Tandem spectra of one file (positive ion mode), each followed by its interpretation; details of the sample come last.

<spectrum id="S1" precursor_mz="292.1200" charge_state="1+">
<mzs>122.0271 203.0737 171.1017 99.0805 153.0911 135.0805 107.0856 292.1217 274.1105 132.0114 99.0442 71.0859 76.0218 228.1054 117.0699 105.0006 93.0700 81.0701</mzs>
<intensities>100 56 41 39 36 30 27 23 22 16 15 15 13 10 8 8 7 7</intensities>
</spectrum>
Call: Ion C12H22NO5S+, likely [M+H]+ of C12H21NO5S; structure open. Likely class: Carboxylic acids and derivatives. Estimated probability 0.98. RT = 145 s.
Assigned peaks: 292.1217 = precursor; 274.1105 = C12H20NO4S+; 228.1054 = C11H18NO2S+; 203.0737 = C9H15O3S+; 171.1017 = C9H15O3+; 153.0911 = C9H13O2+; 135.0805 = C9H11O+; 132.0114 = C4H6NO2S+; 122.0271 = C3H8NO2S+; 117.0699 = C9H9+; 107.0856 = C8H11+; 105.0006 = C3H5O2S+; 99.0805 = C6H11O+; 99.0442 = C5H7O2+; 93.0700 = C7H9+; 81.0701 = C6H9+; 76.0218 = C2H6NS+; 71.0859 = C5H11+

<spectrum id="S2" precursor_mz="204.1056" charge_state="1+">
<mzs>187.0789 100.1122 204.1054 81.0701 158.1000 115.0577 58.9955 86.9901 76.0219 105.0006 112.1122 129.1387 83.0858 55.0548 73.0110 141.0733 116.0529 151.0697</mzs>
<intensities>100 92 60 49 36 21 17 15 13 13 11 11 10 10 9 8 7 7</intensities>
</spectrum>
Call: Ion C9H18NO2S+, likely [M+H]+ of C9H17NO2S; structure open. Estimated probability 0.99. RT = 146 s.
Assigned peaks: 204.1054 = precursor; 187.0789 = C9H15O2S+; 158.1000 = C8H16NS+; 141.0733 = C8H13S+; 116.0529 = C5H10NS+; 115.0577 = C6H11S+; 112.1122 = C7H14N+; 105.0006 = C3H5O2S+; 100.1122 = C6H14N+; 86.9901 = C3H3OS+; 83.0858 = C6H11+; 81.0701 = C6H9+; 76.0219 = C2H6NS+; 73.0110 = C3H5S+; 58.9955 = C2H3S+; 55.0548 = C4H7+
Structure candidates for C9H17NO2S [M+H]+, most likely first: 2-pentyl-1,3-thiazolidine-4-carboxylic acid, CCCCCC1NC(C(=O)O)CS1: 0.27; 2-pentan-2-yl-1,3-thiazolidine-4-carboxylic acid, CCCC(C)C1NC(C(=O)O)CS1: 0.12; CC(C)CCC1NC(C(=O)O)CS1 (in silico): 0.04; CCC(C)CC1NC(C(=O)O)CS1 (in silico): 0.03; none of these: 0.54

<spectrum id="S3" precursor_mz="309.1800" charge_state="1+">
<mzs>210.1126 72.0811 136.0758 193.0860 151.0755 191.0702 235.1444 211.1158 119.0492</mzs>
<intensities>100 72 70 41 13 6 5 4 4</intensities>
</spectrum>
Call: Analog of Val-Tyr (CC(C)C(N)C(=O)NC(Cc1ccc(O)cc1)C(=O)O); mass difference +28.0313, +C2H4. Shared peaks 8, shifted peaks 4. Ion C16H25N2O4+, neutral C16H24N2O4. The scaffold is a hypothesis. RT = 139 s.
Assigned peaks: 235.1444 = C13H19N2O2+; 210.1126 = C11H16NO3+; 193.0860 = C11H13O3+; 151.0755 = C9H11O2+; 136.0758 = C8H10NO+; 119.0492 = C8H7O+; 72.0811 = C4H10N+

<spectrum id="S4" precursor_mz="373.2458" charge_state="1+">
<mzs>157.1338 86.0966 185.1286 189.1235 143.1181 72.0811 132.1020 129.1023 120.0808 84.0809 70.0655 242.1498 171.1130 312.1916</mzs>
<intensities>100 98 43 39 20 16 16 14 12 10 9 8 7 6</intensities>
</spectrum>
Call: Ion C17H33N4O5+, likely [M+H]+ of C17H32N4O5; structure open. Likely class: Polypeptides. Estimated probability 0.97. RT = 144 s.
Assigned peaks: 312.1916 = C15H26N3O4+; 242.1498 = C11H20N3O3+; 189.1235 = C8H17N2O3+; 185.1286 = C9H17N2O2+; 171.1130 = C8H15N2O2+; 157.1338 = C8H17N2O+; 143.1181 = C7H15N2O+; 132.1020 = C6H14NO2+; 129.1023 = C6H13N2O+; 120.0808 = C8H10N+; 86.0966 = C5H12N+; 84.0809 = C5H10N+; 72.0811 = C4H10N+; 70.0655 = C4H8N+

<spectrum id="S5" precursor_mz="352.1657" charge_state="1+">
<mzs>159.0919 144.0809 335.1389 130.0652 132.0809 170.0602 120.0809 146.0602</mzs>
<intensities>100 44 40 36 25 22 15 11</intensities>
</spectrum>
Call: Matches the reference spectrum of Trp-Phe. Formula C20H21N3O3, ion [M+H]+, structure NC(Cc1c[nH]c2ccccc12)C(=O)NC(Cc1ccccc1)C(=O)O. Compound class: Organic acids and derivatives > Carboxylic acids and derivatives. RT = 164 s.
Assigned peaks: 335.1389 = C20H19N2O3+; 170.0602 = C11H8NO+; 159.0919 = C10H11N2+ tryptophan immonium; 146.0602 = C9H8NO+; 144.0809 = C10H10N+; 132.0809 = C9H10N+ (*Cc1c[nH]c2ccccc12); 130.0652 = C9H8N+ indolylmethyl (quinolinium); 120.0809 = C8H10N+ phenylalanine immonium

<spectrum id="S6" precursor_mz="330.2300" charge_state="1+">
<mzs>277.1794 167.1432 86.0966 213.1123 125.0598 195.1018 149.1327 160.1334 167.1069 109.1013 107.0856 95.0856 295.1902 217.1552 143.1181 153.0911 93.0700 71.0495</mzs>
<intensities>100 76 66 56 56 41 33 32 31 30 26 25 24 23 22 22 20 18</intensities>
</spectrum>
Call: Composition C17H32NO5+; not identified further. Estimated probability 0.96. RT = 178 s.
Assigned peaks: 295.1902 = C17H27O4+; 277.1794 = C17H25O3+; 213.1123 = C11H17O4+; 167.1432 = C11H19O+; 167.1069 = C10H15O2+; 160.1334 = C8H18NO2+; 153.0911 = C9H13O2+; 149.1327 = C11H17+; 125.0598 = C7H9O2+; 109.1013 = C8H13+; 107.0856 = C8H11+; 95.0856 = C7H11+; 93.0700 = C7H9+; 71.0495 = C4H7O+

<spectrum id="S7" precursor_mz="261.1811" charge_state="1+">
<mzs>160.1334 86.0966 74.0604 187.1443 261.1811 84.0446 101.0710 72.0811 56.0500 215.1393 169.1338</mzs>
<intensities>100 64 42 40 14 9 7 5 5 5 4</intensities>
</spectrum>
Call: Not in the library, but it fragments like Thr-Ile (CCC(C)C(NC(=O)C(N)C(C)O)C(=O)O) offset by +28.0313 = +C2H4. 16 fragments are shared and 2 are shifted. So [M+H]+ of C12H24N2O4. The formula is firmer than the structure. RT = 140 s.
Assigned peaks: 261.1811 = precursor; 215.1393 = C10H19N2O3+; 187.1443 = C9H19N2O2+; 169.1338 = C9H17N2O+; 160.1334 = C8H18NO2+; 101.0710 = C4H9N2O+; 86.0966 = C5H12N+; 84.0446 = C4H6NO+; 74.0604 = C3H8NO+; 72.0811 = C4H10N+; 56.0500 = C3H6N+

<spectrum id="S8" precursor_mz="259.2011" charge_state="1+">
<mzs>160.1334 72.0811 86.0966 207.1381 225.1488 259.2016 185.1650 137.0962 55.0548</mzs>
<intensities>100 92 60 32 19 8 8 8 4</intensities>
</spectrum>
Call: Ion C13H27N2O3+, likely [M+H]+ of C13H26N2O3; structure open. Likely class: Carboxylic acids and derivatives. Estimated probability 0.96. RT = 160 s.
Assigned peaks: 259.2016 = precursor; 185.1650 = C10H21N2O+; 160.1334 = C8H18NO2+; 137.0962 = C9H13O+; 86.0966 = C5H12N+; 72.0811 = C4H10N+; 55.0548 = C4H7+
Structure candidates for C13H26N2O3 [M+H]+, most likely first: CCOC(=O)C(NC(=O)C(N)C(C)C)C(C)CC (in silico): 0.13; none of these: 0.87

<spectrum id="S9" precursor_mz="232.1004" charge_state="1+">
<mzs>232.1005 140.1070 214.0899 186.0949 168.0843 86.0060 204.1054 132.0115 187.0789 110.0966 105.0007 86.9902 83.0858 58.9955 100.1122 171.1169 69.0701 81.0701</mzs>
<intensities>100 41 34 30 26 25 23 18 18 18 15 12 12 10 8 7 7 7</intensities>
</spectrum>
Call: Best ion formula, uncertain: C10H18NO3S+. Estimated probability 0.66. RT = 178 s.
Assigned peaks: 232.1005 = precursor; 214.0899 = C10H16NO2S+; 204.1054 = C9H18NO2S+; 187.0789 = C9H15O2S+; 186.0949 = C9H16NOS+; 168.0843 = C9H14NS+; 140.1070 = C8H14NO+; 132.0115 = C4H6NO2S+; 110.0966 = C7H12N+; 105.0007 = C3H5O2S+; 100.1122 = C6H14N+; 86.9902 = C3H3OS+; 86.0060 = C3H4NS+; 83.0858 = C6H11+; 81.0701 = C6H9+; 69.0701 = C5H9+; 58.9955 = C2H3S+
Structure candidates for C10H17NO3S [M+H]+, most likely first: CCCCCC(=O)C1NC(C(=O)O)CS1 (in silico): 0.17; none of these: 0.83

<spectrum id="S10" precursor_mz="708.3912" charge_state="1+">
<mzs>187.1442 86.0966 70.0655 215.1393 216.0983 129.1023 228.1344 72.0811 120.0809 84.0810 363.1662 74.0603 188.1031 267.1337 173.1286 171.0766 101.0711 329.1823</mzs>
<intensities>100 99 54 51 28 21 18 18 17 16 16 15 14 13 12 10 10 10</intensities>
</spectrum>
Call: Ion C33H54N7O10+, likely [M+H]+ of C33H53N7O10; structure open. Likely class: Carboxylic acids and derivatives. Estimated probability 0.99. RT = 162 s.
Assigned peaks: 267.1337 = C13H19N2O4+; 228.1344 = C10H18N3O3+; 215.1393 = C10H19N2O3+; 188.1031 = C7H14N3O3+; 187.1442 = C9H19N2O2+; 173.1286 = C8H17N2O2+; 171.0766 = C7H11N2O3+; 129.1023 = C6H13N2O+; 120.0809 = C8H10N+; 101.0711 = C4H9N2O+; 86.0966 = C5H12N+; 84.0810 = C5H10N+; 74.0603 = C3H8NO+; 72.0811 = C4H10N+; 70.0655 = C4H8N+

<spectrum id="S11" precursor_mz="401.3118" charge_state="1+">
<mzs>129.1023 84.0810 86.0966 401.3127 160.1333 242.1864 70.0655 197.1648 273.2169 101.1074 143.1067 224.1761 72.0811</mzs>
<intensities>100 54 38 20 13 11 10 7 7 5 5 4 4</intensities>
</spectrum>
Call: Ion C20H41N4O4+, likely [M+H]+ of C20H40N4O4; structure open. Likely class: Polypeptides. Estimated probability 0.97. RT = 150 s.
Assigned peaks: 401.3127 = precursor; 273.2169 = C14H29N2O3+; 242.1864 = C12H24N3O2+; 224.1761 = C12H22N3O+; 197.1648 = C11H21N2O+; 160.1333 = C8H18NO2+; 143.1067 = C8H15O2+; 129.1023 = C6H13N2O+; 101.1074 = C5H13N2+; 86.0966 = C5H12N+; 84.0810 = C5H10N+; 72.0811 = C4H10N+; 70.0655 = C4H8N+

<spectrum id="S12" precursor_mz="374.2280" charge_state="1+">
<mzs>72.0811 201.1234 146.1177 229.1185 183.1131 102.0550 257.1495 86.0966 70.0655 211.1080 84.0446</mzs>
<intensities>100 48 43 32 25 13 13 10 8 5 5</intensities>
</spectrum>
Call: Ion C17H32N3O6+, likely [M+H]+ of C17H31N3O6; structure open. Estimated probability 0.97. RT = 149 s.
Assigned peaks: 257.1495 = C12H21N2O4+; 229.1185 = C10H17N2O4+; 211.1080 = C10H15N2O3+; 201.1234 = C9H17N2O3+; 183.1131 = C9H15N2O2+; 146.1177 = C7H16NO2+; 102.0550 = C4H8NO2+; 86.0966 = C5H12N+; 84.0446 = C4H6NO+; 72.0811 = C4H10N+; 70.0655 = C4H8N+

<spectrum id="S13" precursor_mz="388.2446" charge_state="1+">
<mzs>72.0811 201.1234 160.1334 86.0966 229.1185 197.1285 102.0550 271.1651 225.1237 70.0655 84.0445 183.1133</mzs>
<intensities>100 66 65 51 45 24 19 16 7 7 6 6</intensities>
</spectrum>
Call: Ion C18H34N3O6+, likely [M+H]+ of C18H33N3O6; structure open. Estimated probability 0.99. RT = 170 s.
Assigned peaks: 271.1651 = C13H23N2O4+; 229.1185 = C10H17N2O4+; 225.1237 = C11H17N2O3+; 201.1234 = C9H17N2O3+; 197.1285 = C10H17N2O2+; 183.1133 = C9H15N2O2+; 160.1334 = C8H18NO2+; 102.0550 = C4H8NO2+; 86.0966 = C5H12N+; 84.0445 = C4H6NO+; 72.0811 = C4H10N+; 70.0655 = C4H8N+

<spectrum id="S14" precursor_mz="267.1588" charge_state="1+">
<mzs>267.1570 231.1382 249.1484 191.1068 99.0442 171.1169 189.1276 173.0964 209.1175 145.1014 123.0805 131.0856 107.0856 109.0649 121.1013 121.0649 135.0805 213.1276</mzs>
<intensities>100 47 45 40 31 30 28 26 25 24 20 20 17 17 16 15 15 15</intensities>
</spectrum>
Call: Unassigned. RT = 177 s

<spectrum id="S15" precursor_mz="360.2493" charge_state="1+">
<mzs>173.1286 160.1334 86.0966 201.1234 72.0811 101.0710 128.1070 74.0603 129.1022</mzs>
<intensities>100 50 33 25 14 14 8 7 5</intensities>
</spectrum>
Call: Ion C17H34N3O5+, likely [M+H]+ of C17H33N3O5; structure open. Likely class: Polypeptides. Estimated probability 0.99. RT = 167 s.
Assigned peaks: 201.1234 = C9H17N2O3+; 173.1286 = C8H17N2O2+; 160.1334 = C8H18NO2+; 129.1022 = C6H13N2O+; 128.1070 = C7H14NO+; 101.0710 = C4H9N2O+; 86.0966 = C5H12N+; 74.0603 = C3H8NO+; 72.0811 = C4H10N+

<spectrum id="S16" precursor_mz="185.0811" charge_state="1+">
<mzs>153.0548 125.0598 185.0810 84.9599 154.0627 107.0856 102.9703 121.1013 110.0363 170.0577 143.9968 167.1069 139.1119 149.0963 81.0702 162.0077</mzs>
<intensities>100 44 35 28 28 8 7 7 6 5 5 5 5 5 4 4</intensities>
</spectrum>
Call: Composition C9H13O4+; not identified further. Estimated probability 1.00. RT = 175 s.
Assigned peaks: 185.0810 = precursor; 154.0627 = C8H10O3+•; 153.0548 = C8H9O3+; 125.0598 = C7H9O2+; 107.0856 = C8H11+; 81.0702 = C6H9+

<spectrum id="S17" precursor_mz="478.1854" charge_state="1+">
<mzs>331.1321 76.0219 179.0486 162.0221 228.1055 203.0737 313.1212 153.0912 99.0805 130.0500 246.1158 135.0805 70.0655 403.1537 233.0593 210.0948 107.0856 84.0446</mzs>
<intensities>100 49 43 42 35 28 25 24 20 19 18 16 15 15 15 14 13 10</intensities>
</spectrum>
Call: Ion C19H32N3O9S+, likely [M+H]+ of C19H31N3O9S; structure open. Likely class: Carboxylic acids and derivatives. Estimated probability 0.98. RT = 157 s.
Assigned peaks: 403.1537 = C17H27N2O7S+; 331.1321 = C14H23N2O5S+; 313.1212 = C14H21N2O4S+; 246.1158 = C11H20NO3S+; 228.1055 = C11H18NO2S+; 210.0948 = C11H16NOS+; 203.0737 = C9H15O3S+; 162.0221 = C5H8NO3S+; 153.0912 = C9H13O2+; 135.0805 = C9H11O+; 130.0500 = C5H8NO3+; 107.0856 = C8H11+; 99.0805 = C6H11O+; 84.0446 = C4H6NO+; 76.0219 = C2H6NS+; 70.0655 = C4H8N+
Structure candidates for C19H31N3O9S [M+H]+, most likely first: CCCCCC(=O)C(CC(=O)O)SCC(NC(=O)CCC(N)C(=O)O)C(=O)NCC(=O)O (in silico): 0.05; NC(CCC(=O)NC(CSC1CC(=O)OC1CCCCCO)C(=O)NCC(=O)O)C(=O)O (in silico): 0.04; CCCCCC(=O)CC(SCC(NC(=O)CCC(N)C(=O)O)C(=O)NCC(=O)O)C(=O)O (in silico): 0.03; none of these: 0.88

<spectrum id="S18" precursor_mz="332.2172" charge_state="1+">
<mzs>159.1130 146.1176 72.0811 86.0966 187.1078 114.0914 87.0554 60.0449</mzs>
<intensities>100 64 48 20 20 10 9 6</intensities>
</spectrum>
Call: Ion C15H30N3O5+, likely [M+H]+ of C15H29N3O5; structure open. Estimated probability 0.97. RT = 142 s.
Assigned peaks: 187.1078 = C8H15N2O3+; 159.1130 = C7H15N2O2+; 146.1176 = C7H16NO2+; 114.0914 = C6H12NO+; 87.0554 = C3H7N2O+; 86.0966 = C5H12N+; 72.0811 = C4H10N+; 60.0449 = C2H6NO+

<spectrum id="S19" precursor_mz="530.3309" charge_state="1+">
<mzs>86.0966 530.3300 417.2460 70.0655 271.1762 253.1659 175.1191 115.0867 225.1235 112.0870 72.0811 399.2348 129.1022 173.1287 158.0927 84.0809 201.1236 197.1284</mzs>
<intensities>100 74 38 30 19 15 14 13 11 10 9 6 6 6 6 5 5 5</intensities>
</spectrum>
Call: Ion C23H44N7O7+, likely [M+H]+ of C23H43N7O7; structure open. Estimated probability 0.95. RT = 156 s.
Assigned peaks: 530.3300 = precursor; 417.2460 = C17H33N6O6+; 399.2348 = C17H31N6O5+; 271.1762 = C12H23N4O3+; 225.1235 = C11H17N2O3+; 201.1236 = C9H17N2O3+; 197.1284 = C10H17N2O2+; 175.1191 = C6H15N4O2+; 173.1287 = C8H17N2O2+; 158.0927 = C6H12N3O2+; 129.1022 = C6H13N2O+; 115.0867 = C5H11N2O+; 112.0870 = C5H10N3+; 86.0966 = C5H12N+; 84.0809 = C5H10N+; 72.0811 = C4H10N+; 70.0655 = C4H8N+

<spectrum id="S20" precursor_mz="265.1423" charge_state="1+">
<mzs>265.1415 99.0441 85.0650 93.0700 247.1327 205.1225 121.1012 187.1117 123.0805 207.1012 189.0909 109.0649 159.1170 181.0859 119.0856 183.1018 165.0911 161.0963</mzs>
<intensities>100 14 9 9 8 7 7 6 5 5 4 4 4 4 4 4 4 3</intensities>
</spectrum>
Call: No annotation. RT = 144 s

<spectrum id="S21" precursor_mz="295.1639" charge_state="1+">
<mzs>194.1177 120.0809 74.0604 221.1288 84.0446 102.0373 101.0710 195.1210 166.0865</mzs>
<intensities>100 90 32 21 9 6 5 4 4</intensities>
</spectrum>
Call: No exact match. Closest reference: H-Thr-Phe-OH, CC(O)C(N)C(=O)NC(Cc1ccccc1)C(=O)O ([M+H]+ 267.1339), shifted by +28.0313 (+C2H4). 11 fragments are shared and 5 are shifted. Ion C15H23N2O4+, neutral C15H22N2O4. The link is tentative. RT = 152 s.
Assigned peaks: 221.1288 = C12H17N2O2+; 194.1177 = C11H16NO2+; 166.0865 = C9H12NO2+; 120.0809 = C8H10N+; 101.0710 = C4H9N2O+; 84.0446 = C4H6NO+; 74.0604 = C3H8NO+

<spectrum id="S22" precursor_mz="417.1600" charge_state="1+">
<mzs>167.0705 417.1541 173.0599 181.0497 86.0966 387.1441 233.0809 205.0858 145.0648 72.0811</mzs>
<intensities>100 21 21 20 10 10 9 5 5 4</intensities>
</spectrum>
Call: No confident match or formula. RT = 169 s

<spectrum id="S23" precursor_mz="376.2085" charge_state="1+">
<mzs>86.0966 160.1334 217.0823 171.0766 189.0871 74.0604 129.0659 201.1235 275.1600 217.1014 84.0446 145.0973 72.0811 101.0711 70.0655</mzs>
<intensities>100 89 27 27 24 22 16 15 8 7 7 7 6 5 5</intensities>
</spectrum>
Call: Ion C16H30N3O7+, likely [M+H]+ of C16H29N3O7; structure open. Likely class: Polypeptides. Estimated probability 0.99. RT = 145 s.
Assigned peaks: 275.1600 = C12H23N2O5+; 217.0823 = C8H13N2O5+; 201.1235 = C9H17N2O3+; 189.0871 = C7H13N2O4+; 171.0766 = C7H11N2O3+; 160.1334 = C8H18NO2+; 145.0973 = C6H13N2O2+; 129.0659 = C5H9N2O2+; 101.0711 = C4H9N2O+; 86.0966 = C5H12N+; 84.0446 = C4H6NO+; 74.0604 = C3H8NO+; 72.0811 = C4H10N+; 70.0655 = C4H8N+
Structure candidates for C16H29N3O7 [M+H]+, most likely first: CCOC(=O)C(CC(C)C)NC(=O)C(CC(=O)O)NC(=O)C(N)C(C)O (in silico): 0.13; none of these: 0.87

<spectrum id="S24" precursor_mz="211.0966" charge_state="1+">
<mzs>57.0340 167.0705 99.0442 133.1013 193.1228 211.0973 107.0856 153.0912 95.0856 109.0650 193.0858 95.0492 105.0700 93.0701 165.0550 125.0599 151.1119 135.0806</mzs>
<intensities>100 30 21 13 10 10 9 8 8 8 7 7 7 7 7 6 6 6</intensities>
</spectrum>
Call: Composition C11H15O4+; not identified further. Estimated probability 1.00. RT = 159 s.
Assigned peaks: 211.0973 = precursor; 193.0858 = C11H13O3+; 167.0705 = C9H11O3+; 165.0550 = C9H9O3+; 153.0912 = C9H13O2+; 135.0806 = C9H11O+; 125.0599 = C7H9O2+; 109.0650 = C7H9O+; 107.0856 = C8H11+; 105.0700 = C8H9+; 99.0442 = C5H7O2+; 95.0856 = C7H11+; 95.0492 = C6H7O+; 93.0701 = C7H9+; 57.0340 = C3H5O+

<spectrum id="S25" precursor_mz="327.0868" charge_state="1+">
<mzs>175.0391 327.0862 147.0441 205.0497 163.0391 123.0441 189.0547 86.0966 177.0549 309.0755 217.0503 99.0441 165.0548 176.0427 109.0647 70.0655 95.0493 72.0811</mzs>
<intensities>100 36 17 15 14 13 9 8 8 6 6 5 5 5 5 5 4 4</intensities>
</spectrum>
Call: Composition C18H15O6+; not identified further. Estimated probability 1.00. RT = 140 s.
Assigned peaks: 327.0862 = precursor; 309.0755 = C18H13O5+; 217.0503 = C12H9O4+; 205.0497 = C11H9O4+; 189.0547 = C11H9O3+; 177.0549 = C10H9O3+; 175.0391 = C10H7O3+; 165.0548 = C9H9O3+; 163.0391 = C9H7O3+; 147.0441 = C9H7O2+; 123.0441 = C7H7O2+; 109.0647 = C7H9O+; 99.0441 = C5H7O2+; 95.0493 = C6H7O+

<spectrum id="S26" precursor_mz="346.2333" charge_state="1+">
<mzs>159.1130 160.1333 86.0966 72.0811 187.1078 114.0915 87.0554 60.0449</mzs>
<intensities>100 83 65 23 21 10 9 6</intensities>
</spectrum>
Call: Ion C16H32N3O5+, likely [M+H]+ of C16H31N3O5; structure open. Estimated probability 0.98. RT = 164 s.
Assigned peaks: 187.1078 = C8H15N2O3+; 160.1333 = C8H18NO2+; 159.1130 = C7H15N2O2+; 114.0915 = C6H12NO+; 87.0554 = C3H7N2O+; 86.0966 = C5H12N+; 72.0811 = C4H10N+; 60.0449 = C2H6NO+
Structure candidates for C16H31N3O5 [M+H]+, most likely first: CCOC(=O)C(CC(C)C)NC(=O)C(NC(=O)C(N)CO)C(C)C (in silico): 0.07; CCOC(=O)C(NC(=O)C(NC(=O)C(N)CO)C(C)C)C(C)CC (in silico): 0.06; none of these: 0.87

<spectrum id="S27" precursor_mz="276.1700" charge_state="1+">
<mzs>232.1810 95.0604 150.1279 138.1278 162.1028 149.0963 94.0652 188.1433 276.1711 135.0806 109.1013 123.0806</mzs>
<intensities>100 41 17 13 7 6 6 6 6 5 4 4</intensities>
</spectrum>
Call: Composition C15H22N3O2+; not identified further. Estimated probability 0.95. RT = 178 s.
Assigned peaks: 276.1711 = precursor; 232.1810 = C14H22N3+; 188.1433 = C13H18N+; 162.1028 = C9H12N3+; 150.1279 = C10H16N+; 149.0963 = C10H13O+; 138.1278 = C9H16N+; 135.0806 = C9H11O+; 109.1013 = C8H13+; 95.0604 = C5H7N2+; 94.0652 = C6H8N+
Structure candidates for C15H21N3O2 [M+H]+, most likely first: CCCCCc1cccn1C(Cc1cnc[nH]1)C(=O)O (in silico): 0.12; none of these: 0.88

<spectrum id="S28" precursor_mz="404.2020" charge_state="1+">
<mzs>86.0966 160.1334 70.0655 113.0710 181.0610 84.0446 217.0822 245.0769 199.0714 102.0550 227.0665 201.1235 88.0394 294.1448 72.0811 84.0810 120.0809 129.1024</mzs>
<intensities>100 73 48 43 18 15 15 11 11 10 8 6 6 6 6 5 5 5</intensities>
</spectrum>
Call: Ion C17H30N3O8+, likely [M+H]+ of C17H29N3O8; structure open. Likely class: Polypeptides. Estimated probability 0.98. RT = 146 s.
Assigned peaks: 294.1448 = C14H20N3O4+; 245.0769 = C9H13N2O6+; 227.0665 = C9H11N2O5+; 217.0822 = C8H13N2O5+; 201.1235 = C9H17N2O3+; 199.0714 = C8H11N2O4+; 181.0610 = C8H9N2O3+; 160.1334 = C8H18NO2+; 129.1024 = C6H13N2O+; 120.0809 = C8H10N+; 113.0710 = C5H9N2O+; 102.0550 = C4H8NO2+; 88.0394 = C3H6NO2+; 86.0966 = C5H12N+; 84.0810 = C5H10N+; 84.0446 = C4H6NO+; 72.0811 = C4H10N+; 70.0655 = C4H8N+

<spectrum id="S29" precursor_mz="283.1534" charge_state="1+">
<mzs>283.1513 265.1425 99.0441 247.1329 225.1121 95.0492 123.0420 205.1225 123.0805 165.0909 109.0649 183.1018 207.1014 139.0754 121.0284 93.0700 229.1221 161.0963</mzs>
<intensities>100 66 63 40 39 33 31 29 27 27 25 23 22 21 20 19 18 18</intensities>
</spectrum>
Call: No annotation. RT = 142 s

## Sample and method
Species: Homo sapiens
Mass spectrometer: Q Exactive
Clinical group: healthy
Material: vagina
Extract: ethanol-water (9:1)
Method: C18 positive ESI, Q Exactive
Dataset: Amerindians UrbanizationGradient
